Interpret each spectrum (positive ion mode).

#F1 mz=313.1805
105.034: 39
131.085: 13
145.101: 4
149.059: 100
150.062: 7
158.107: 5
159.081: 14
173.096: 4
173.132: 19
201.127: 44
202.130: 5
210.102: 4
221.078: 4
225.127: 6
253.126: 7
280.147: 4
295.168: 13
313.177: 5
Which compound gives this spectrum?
Ion formula C20H25O3+; adduct and structure open. Elutes at 6.6 min.
Assigned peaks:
  105.034 C7H5O+
  149.059 C9H9O2+
  159.081 C11H11O+
  173.096 C12H13O+
  173.132 C13H17+
  201.127 C14H17O+

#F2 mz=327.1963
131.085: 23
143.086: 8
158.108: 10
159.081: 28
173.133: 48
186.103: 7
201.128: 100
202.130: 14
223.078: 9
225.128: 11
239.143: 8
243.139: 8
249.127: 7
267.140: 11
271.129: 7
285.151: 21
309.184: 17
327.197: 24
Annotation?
Ion formula C21H27O3+; adduct and structure open. Elutes at 7.0 min.
Assigned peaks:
  131.085 C10H11+
  143.086 C11H11+
  159.081 C11H11O+
  173.133 C13H17+
  201.128 C14H17O+
  225.128 C16H17O+
  239.143 C17H19O+
  243.139 C16H19O2+
  249.127 C18H17O+
  267.140 C18H19O2+
  285.151 C18H21O3+
  327.197 C21H27O3+ precursor

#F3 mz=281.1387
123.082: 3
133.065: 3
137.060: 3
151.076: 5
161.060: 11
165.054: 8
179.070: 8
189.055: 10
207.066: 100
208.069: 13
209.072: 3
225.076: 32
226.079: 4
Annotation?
C15H21O5+; most likely C15H20O5 as [M+H]+. No structure assigned. Elutes at 7.6 min.
Assigned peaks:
  151.076 C9H11O2+
  161.060 C10H9O2+
  179.070 C10H11O3+
  207.066 C11H11O4+
  225.076 C11H13O5+

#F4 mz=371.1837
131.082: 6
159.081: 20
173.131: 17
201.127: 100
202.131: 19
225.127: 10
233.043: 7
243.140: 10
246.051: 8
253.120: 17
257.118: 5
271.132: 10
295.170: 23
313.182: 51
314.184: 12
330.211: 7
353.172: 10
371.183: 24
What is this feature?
Ion formula C20H28NaO5+; adduct and structure open. Likely class: Prenol lipids. Elutes at 6.6 min.
Assigned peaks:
  159.081 C11H11O+
  201.127 C14H17O+
  225.127 C16H17O+
  233.043 C10H10NaO5+
  243.140 C16H19O2+
  253.120 C15H18NaO2+
  257.118 C16H17O3+
  295.170 C20H23O2+
  313.182 C20H25O3+
  353.172 C20H26NaO4+
  371.183 C20H28NaO5+ precursor

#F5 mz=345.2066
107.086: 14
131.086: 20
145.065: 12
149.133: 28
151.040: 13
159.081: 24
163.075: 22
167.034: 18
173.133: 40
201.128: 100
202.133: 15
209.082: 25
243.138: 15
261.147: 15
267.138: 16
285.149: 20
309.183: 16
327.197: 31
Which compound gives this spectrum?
Ion formula C21H29O4+; adduct and structure open. Elutes at 7.0 min.
Assigned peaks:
  107.086 C8H11+
  131.086 C10H11+
  145.065 C10H9O+
  149.133 C11H17+
  159.081 C11H11O+
  163.075 C10H11O2+
  167.034 C8H7O4+
  173.133 C13H17+
  201.128 C14H17O+
  209.082 C11H13O4+
  243.138 C16H19O2+
  267.138 C18H19O2+
  285.149 C18H21O3+
  327.197 C21H27O3+

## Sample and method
Source given for the study: food metagenome
Instrument: maXis
Preparation in this study: Standard global foodomics ethanol extraction; C18 reversed-phase UHPLC; Bruker maXis Impact QTOF, positive polarity LC-MS/MS.
Study design: A survey of commercially available and homemade beverages (beer, wine, spirits, coffee, tea, milk, juices, soda, kombucha) profiled by untargeted LC-MS/MS for a global foodomics reference. Samples are different beverage types without designed replicates or interventions.
Method: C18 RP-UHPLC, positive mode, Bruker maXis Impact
Beverage category: beer
Material: Ballast Point Russian Imperial Stout-9.8% ABV
Extract: ethanol extraction
Study: GFOP beverage
